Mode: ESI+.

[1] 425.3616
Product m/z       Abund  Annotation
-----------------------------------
    107.085         999    C8H11+
    119.085         926    C9H11+
    109.064         619    C7H9O+
    109.101         496    C8H13+
    105.069         481     C8H9+
    133.101         470
    135.116         397   C10H15+
    121.100         379
    127.076         364
    145.100         303   C11H13+
    159.116         294   C12H15+
    149.131         247   C11H17+
    147.116         212   C11H15+
    155.071         205
    175.147         186   C13H19+
    187.148         145
    197.132         141   C15H17+
    161.131         128   C12H17+
    237.163         124
    213.127         122
    156.062         121
    129.071         120
    171.117         116
    189.163         112   C14H21+
    123.044         108   C7H7O2+
    131.086         100
    163.148          99   C12H19+
    177.163          99   C13H21+
-> Likely formula C26H48O4 ([M+H]+, ion C26H49O4+). Estimated probability 0.92. It comes off at 12.4 min.

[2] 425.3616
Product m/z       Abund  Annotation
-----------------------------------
    107.085         999    C8H11+
    109.101         843    C8H13+
    109.063         722
    133.102         640
    119.084         624    C9H11+
    123.116         531    C9H15+
    135.116         482   C10H15+
    105.069         468     C8H9+
    157.100         464   C12H13+
    121.101         351
    149.131         344   C11H17+
    161.132         332   C12H17+
    145.098         311
    159.117         296
    125.096         272   C8H13O+
    161.097         268
    127.073         251
    205.156         232
    185.129         224
    199.146         209   C15H19+
    172.124         176  C13H16+•
    111.078         175
    173.131         166   C13H17+
    191.137         163
    255.140         159
    143.085         151   C11H11+
    213.164         143   C16H21+
    147.116         141   C11H15+
-> Likely formula C26H48O4 ([M+H]+, ion C26H49O4+). Estimated probability 0.90. It comes off at 12.4 min.

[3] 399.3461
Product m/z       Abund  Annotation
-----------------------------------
    101.059         999   C5H9O2+
    111.043         371   C6H7O2+
    135.117         322   C10H15+
    105.070         302     C8H9+
    119.085         276    C9H11+
    107.085         206    C8H11+
    188.156         170  C14H20+•
    122.104         144
    185.133         132
    211.144         123
    151.110         104
    161.099         103
    259.204         101
    399.343          99 C24H47O4+ precursor
    123.118          96
    159.113          93
    133.100          92
    303.202          92
    197.133          90
    247.148          82
    142.078          76
    237.158          75
    143.085          72   C11H11+
    163.115          63
    109.065          63    C7H9O+
    173.132          59   C13H17+
    137.078          58
    171.119          50
-> The ion is C24H47O4+. Estimated probability 0.90. It comes off at 12.4 min.

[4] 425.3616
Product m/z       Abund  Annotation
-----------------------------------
    109.101         999    C8H13+
    105.069         598     C8H9+
    109.064         590    C7H9O+
    107.085         521    C8H11+
    119.084         492    C9H11+
    133.100         433
    161.133         400
    155.070         394  C8H11O3+
    121.100         319
    123.116         296    C9H15+
    135.116         285   C10H15+
    127.074         259  C7H11O2+
    147.116         257   C11H15+
    171.079         235
    159.116         195   C12H15+
    156.092         186  C12H12+•
    183.117         155   C14H15+
    149.131         153   C11H17+
    131.086         150   C10H11+
    158.072         126
    145.100         116   C11H13+
    143.082         116
    129.069         104    C10H9+
    187.109         104
    147.075         102
    335.272         101
    173.133          96
    163.075          93 C10H11O2+
-> Likely formula C26H48O4 ([M+H]+, ion C26H49O4+). Estimated probability 0.91. It comes off at 12.4 min.

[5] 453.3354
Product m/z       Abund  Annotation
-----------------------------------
    119.084         999    C9H11+
    107.086         625    C8H11+
    105.066         480
    133.100         452
    131.085         449   C10H11+
    147.116         423   C11H15+
    121.101         398
    159.115         375   C12H15+
    151.073         372
    173.132         367   C13H17+
    145.098         303
    163.146         279
    109.101         268    C8H13+
    135.114         231
    117.070         214
    137.095         210   C9H13O+
    180.093         205
    199.148         203   C15H19+
    170.107         202
    141.125         187
    109.065         177    C7H9O+
    201.163         164   C15H21+
    187.110         158
    149.131         151   C11H17+
    153.053         145   C8H9O3+
    185.130         145
    265.121         145
    171.119         139
-> The ion is C30H45O3+. Estimated probability 1.00. It comes off at 12.4 min.

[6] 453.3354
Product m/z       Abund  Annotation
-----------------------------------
    133.100         999
    119.084         948    C9H11+
    107.085         849    C8H11+
    105.070         771     C8H9+
    131.084         693   C10H11+
    109.100         608    C8H13+
    149.094         579
    159.117         549   C12H15+
    121.100         449
    157.100         447   C12H13+
    135.115         373
    185.133         318
    175.149         295
    195.115         243
    147.116         240   C11H15+
    135.082         194
    145.102         183
    215.179         183   C16H23+
    149.132         176   C11H17+
    108.089         171
    221.131         170   C17H17+
    129.071         166
    261.151         161
    161.134         158
    127.107         153
    151.075         150  C9H11O2+
    177.161         149
    339.102         148
-> The ion is C30H45O3+. Estimated probability 1.00. It comes off at 12.6 min.

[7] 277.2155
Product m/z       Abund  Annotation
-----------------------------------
    105.070         999 C8H9+ (C10H20O2 lost)
    107.085         901 C8H11+ (C10H18O2 lost)
    119.085         538 C9H11+ (C9H18O2 lost)
    129.070         464 C10H9+ (C8H20O2 lost)
    117.070         310
    106.075         257
    189.067         208
    125.059         207 C7H9O2+ (C11H20 lost)
    147.116         207 C11H15+ (C7H14O2 lost)
    232.127         195
    103.054         178 C8H7+ (C10H22O2 lost)
    160.117         170
    143.089         169
    145.102         168
    221.133         156
    121.099         139
    119.048         126 C8H7O+ (C10H22O lost)
    218.103         124
    170.080         116
    193.063         100
    220.058          52
    118.067          47
    109.061          41
-> The ion is C18H29O2+. Class: Prenol lipids. Estimated probability 1.00. It comes off at 12.6 min.

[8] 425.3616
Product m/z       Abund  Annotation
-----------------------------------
    109.065         999    C7H9O+
    107.085         958    C8H11+
    119.085         718    C9H11+
    123.080         403   C8H11O+
    109.101         387    C8H13+
    189.163         339   C14H21+
    159.115         325   C12H15+
    121.100         293
    135.114         263
    135.083         243
    149.132         228   C11H17+
    133.102         227
    161.131         226   C12H17+
    105.069         216     C8H9+
    231.134         199
    155.070         192  C8H11O3+
    125.096         186   C8H13O+
    149.095         167  C10H13O+
    209.130         157
    145.101         149   C11H13+
    127.077         147
    147.114         141
    147.078         136
    171.114         125
    143.085         124   C11H11+
    205.049         123
    235.171         110
    203.178         108   C15H23+
-> Likely formula C26H48O4 ([M+H]+, ion C26H49O4+). Estimated probability 0.90. It comes off at 12.6 min.

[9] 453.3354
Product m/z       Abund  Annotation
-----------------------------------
    119.084         999    C9H11+
    145.098         884
    109.101         739    C8H13+
    105.069         738     C8H9+
    107.085         647    C8H11+
    131.086         513   C10H11+
    201.160         485
    149.094         480
    163.148         478   C12H19+
    161.131         435   C12H17+
    117.069         428     C9H9+
    155.083         426
    121.100         409
    196.122         391
    195.114         338
    109.065         303    C7H9O+
    133.064         280    C9H9O+
    213.164         279   C16H21+
    157.100         267   C12H13+
    175.149         264
    171.117         255
    125.061         241
    407.328         234 C29H43O+ (CH2O2 lost)
    339.121         224
    239.177         216
    137.095         205   C9H13O+
    149.135         188
    126.053         178
-> The ion is C30H45O3+. Estimated probability 1.00. It comes off at 12.7 min.

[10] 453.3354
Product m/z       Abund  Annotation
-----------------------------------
    107.086         999    C8H11+
    119.084         777    C9H11+
    105.070         736     C8H9+
    121.100         633
    123.116         452    C9H15+
    145.100         440   C11H13+
    109.101         398    C8H13+
    183.116         389   C14H15+
    209.133         365
    143.083         364
    133.100         343
    201.163         293   C15H21+
    171.118         291
    147.115         285
    164.084         269
    207.115         207   C16H15+
    173.133         206   C13H17+
    199.147         203   C15H19+
    267.213         184
    195.115         180
    125.096         176   C8H13O+
    157.100         172   C12H13+
    135.116         168   C10H15+
    149.093         167
    213.162         166   C16H21+
    227.177         165
    189.163         162   C14H21+
    203.178         162   C15H23+
-> The ion is C30H45O3+. Estimated probability 1.00. It comes off at 12.7 min.

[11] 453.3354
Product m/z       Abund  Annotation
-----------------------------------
    107.085         999    C8H11+
    105.070         958     C8H9+
    133.101         591
    109.101         436    C8H13+
    135.116         393   C10H15+
    123.079         385   C8H11O+
    159.116         356   C12H15+
    131.086         356
    173.130         345
    142.077         325  C11H10+•
    149.131         311   C11H17+
    119.084         310    C9H11+
    165.091         310 C10H13O2+
    145.100         292   C11H13+
    157.100         288   C12H13+
    156.092         281  C12H12+•
    143.085         257   C11H11+
    121.062         254
    161.094         254  C11H13O+
    196.120         252
    109.063         224
    137.095         199   C9H13O+
    163.150         193
    121.099         189
    123.114         186
    183.116         183   C14H15+
    147.116         182   C11H15+
    155.083         161
-> The ion is C30H45O3+. Estimated probability 0.99. It comes off at 12.7 min.

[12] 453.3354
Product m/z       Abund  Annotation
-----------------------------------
    133.101         999
    121.100         619
    145.101         593   C11H13+
    119.085         575    C9H11+
    149.096         316  C10H13O+
    157.100         306   C12H13+
    143.086         275   C11H11+
    123.116         243    C9H15+
    109.101         241    C8H13+
    107.085         225    C8H11+
    173.132         220   C13H17+
    215.177         220
    163.078         207
    147.041         204
    155.084         203
    135.116         198   C10H15+
    211.147         191   C16H19+
    182.073         181
    185.133         171   C14H17+
    135.078         166
    171.115         160
    159.116         159   C12H15+
    241.195         158   C18H25+
    147.116         143   C11H15+
    239.153         140
    347.265         139
    183.116         125   C14H15+
    160.077         117
-> The ion is C30H45O3+. Estimated probability 0.99. It comes off at 12.8 min.

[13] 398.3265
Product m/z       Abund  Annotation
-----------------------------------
    160.096         999 C7H14NO3+
    142.086         894 C7H12NO2+
    114.090         741  C6H12NO+
    114.054         608  C5H8NO2+
    109.101         104    C8H13+
    112.075         103  C6H10NO+
    123.044          77   C7H7O2+
    135.115          55
    146.095          47  C10H12N+
    119.084          38
    109.065          29
    208.102          28
    297.271          27
    107.081          26
    207.100          25
    125.096          20
-> The ion is C23H44NO4+. Estimated probability 1.00. It comes off at 12.9 min.

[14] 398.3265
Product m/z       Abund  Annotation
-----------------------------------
    160.096         999 C7H14NO3+
    142.086         972 C7H12NO2+
    114.091         641  C6H12NO+
    114.054         441  C5H8NO2+
    297.277         105 C19H37O2+ (C4H7NO2 lost)
    279.184          86
    175.079          77
    100.075          64  C5H10NO+
    112.075          58  C6H10NO+
    119.084          55    C9H11+
    166.095          47
    225.126          45
    131.088          42
    306.316          41
    155.001          36
    111.042          36
    144.089          35
    143.085          31
    341.168          28
    200.153          26
    101.058          24
    108.046          20
-> The ion is C23H44NO4+. Estimated probability 1.00. It comes off at 12.9 min.

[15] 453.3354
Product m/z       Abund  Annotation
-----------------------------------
    107.085         999    C8H11+
    133.100         641
    119.085         495    C9H11+
    121.099         420
    159.117         403
    105.069         354     C8H9+
    149.096         293
    173.133         273
    109.101         252    C8H13+
    149.131         240   C11H17+
    135.117         206   C10H15+
    225.160         204
    111.114         200
    147.116         198   C11H15+
    155.084         182
    145.099         180
    157.101         178   C12H13+
    139.110         158   C9H15O+
    173.092         143
    123.079         142   C8H11O+
    109.063         140    C7H9O+
    125.060         139
    215.142         132  C15H19O+
    323.107         125
    121.064         124    C8H9O+
    227.140         122
    137.099         120
    163.111         115  C11H15O+
-> The ion is C30H45O3+. Estimated probability 1.00. It comes off at 13.0 min.

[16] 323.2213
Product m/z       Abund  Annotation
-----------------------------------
    137.059         999 C8H9O2+ (C11H22O2 lost)
    109.065         448    C7H9O+
    107.085         379    C8H11+
    119.085         299    C9H11+
    105.069         244     C8H9+
    111.045         141
    109.101         121    C8H13+
    168.093         118  C13H12+•
    117.067         118
    123.116         117    C9H15+
    106.071         102
    267.061          99
    151.075          82 C9H11O2+ (C10H20O2 lost)
    123.079          79   C8H11O+
    181.096          59
    308.127          55
    129.067          51
    161.094          50 C11H13O+ (C8H18O3 lost)
    145.098          49
    144.091          43
    131.086          42
    133.100          39
    290.097          38
    111.082          38
    164.083          36
    127.072          30
    160.088          26
-> The ion is C19H31O4+. Estimated probability 0.93. It comes off at 13.1 min.
Ranked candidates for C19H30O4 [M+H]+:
  24% Rapanone, CCCCCCCCCCCCCC1=C(O)C(=O)C=C(O)C1=O
  76% none of these

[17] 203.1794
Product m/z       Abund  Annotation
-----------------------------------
    105.070         999 C8H9+ (C7H14 lost)
    119.085         363 C9H11+ (C6H12 lost)
    117.069         275 C9H9+ (C6H14 lost)
    103.053         262 C8H7+ (C7H16 lost)
    131.085         233 C10H11+ (C5H12 lost)
    133.100         228
    107.085         172 C8H11+ (C7H12 lost)
    115.054         162
    145.101         141 C11H13+ (C4H10 lost)
    104.061         136    C8H8+•
    129.070         120
    116.061          70
    130.078          62
    143.084          59
    144.092          59
    173.130          55
    159.115          53 C12H15+ (C3H8 lost)
    118.078          43
    121.101          42
    171.116          36
    128.062          27
-> The ion is C15H23+. Estimated probability 0.96. It comes off at 13.2 min.

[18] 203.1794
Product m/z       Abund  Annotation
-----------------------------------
    105.069         999 C8H9+ (C7H14 lost)
    119.085         528 C9H11+ (C6H12 lost)
    117.070         331 C9H9+ (C6H14 lost)
    129.068         238
    145.101         234 C11H13+ (C4H10 lost)
    115.054         173
    107.085         169 C8H11+ (C7H12 lost)
    103.052         167
    130.075         115
    118.077          78
    128.060          77
    187.144          76
    119.050          56
    132.089          50
    141.066          43
    147.116          43 C11H15+ (C4H8 lost)
    133.098          35
    131.082          21
-> The ion is C15H23+. Estimated probability 0.91. It comes off at 13.3 min.

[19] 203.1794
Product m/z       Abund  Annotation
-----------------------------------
    105.070         999 C8H9+ (C7H14 lost)
    131.083         189
    119.085         155 C9H11+ (C6H12 lost)
    115.052         147
    145.101         124 C11H13+ (C4H10 lost)
    107.085         110 C8H11+ (C7H12 lost)
    128.060         108
    129.067          71
    133.100          59
    103.054          53 C8H7+ (C7H16 lost)
    117.070          36
    145.064          29
-> The ion is C15H23+. Estimated probability 0.91. It comes off at 13.3 min.

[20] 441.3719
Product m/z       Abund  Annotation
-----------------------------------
    107.085         999    C8H11+
    109.101         993    C8H13+
    133.101         936
    121.101         804
    147.116         553   C11H15+
    119.084         496    C9H11+
    105.070         478     C8H9+
    161.132         397   C12H17+
    145.099         388
    171.117         375
    149.094         315  C10H13O+
    121.064         303    C8H9O+
    157.102         262
    159.115         250   C12H15+
    123.116         218    C9H15+
    135.115         210   C10H15+
    173.098         209
    131.085         197   C10H11+
    201.163         170   C15H21+
    187.147         160   C14H19+
    161.059         156  C10H9O2+
    213.124         140
    110.104         139
    149.131         134   C11H17+
    271.207         113
    186.140         107  C14H18+•
    163.150         103
    209.135         101
-> The ion is C30H49O2+. Estimated probability 1.00. It comes off at 13.3 min.

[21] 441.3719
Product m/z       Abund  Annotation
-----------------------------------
    107.085         999    C8H11+
    119.084         766    C9H11+
    109.101         469    C8H13+
    133.101         420
    135.116         410   C10H15+
    105.069         349     C8H9+
    121.100         289
    147.116         260   C11H15+
    159.116         260   C12H15+
    117.070         217     C9H9+
    175.148         192   C13H19+
    149.131         185   C11H17+
    123.117         176    C9H15+
    111.115         141
    131.085         126   C10H11+
    173.130         114
    187.144         111
    161.133         103   C12H17+
    163.110          99  C11H15O+
    157.100          96   C12H13+
    189.163          95   C14H21+
    215.178          94   C16H23+
    177.091          92 C11H13O2+
    115.074          87  C6H11O2+
    186.137          85
    225.161          81
    159.082          81
    199.148          81   C15H19+
-> The ion is C30H49O2+. Estimated probability 1.00. It comes off at 13.4 min.

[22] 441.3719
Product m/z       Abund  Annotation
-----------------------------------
    107.085         999    C8H11+
    121.100         541
    109.101         513    C8H13+
    133.100         382
    105.070         371     C8H9+
    145.100         355   C11H13+
    147.116         329   C11H15+
    135.116         320   C10H15+
    149.132         282   C11H17+
    119.085         280    C9H11+
    123.117         177    C9H15+
    175.146         175
    169.101         170
    125.096         156   C8H13O+
    171.114         134
    143.086         130   C11H11+
    159.078         121
    173.092         108
    185.133         106
    109.063         102
    215.178          98   C16H23+
    163.146          97
    146.107          97
    161.134          97
    159.117          91   C12H15+
    127.111          86   C8H15O+
    131.083          84
    147.080          73  C10H11O+
-> The ion is C30H49O2+. Estimated probability 1.00. It comes off at 13.5 min.

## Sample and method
Organism or sample type: Oldenlandia diffusa
Mass spectrometer: 6545 Q-TOF LC/MS
Preparation in this study: 50% ethanol extract; LC-Q-TOF (Agilent 6545), positive ion mode, data-dependent acquisition.
Material: herbal medicine (traditional Chinese medicine) extract
Extract: 50% ethanol
Dataset: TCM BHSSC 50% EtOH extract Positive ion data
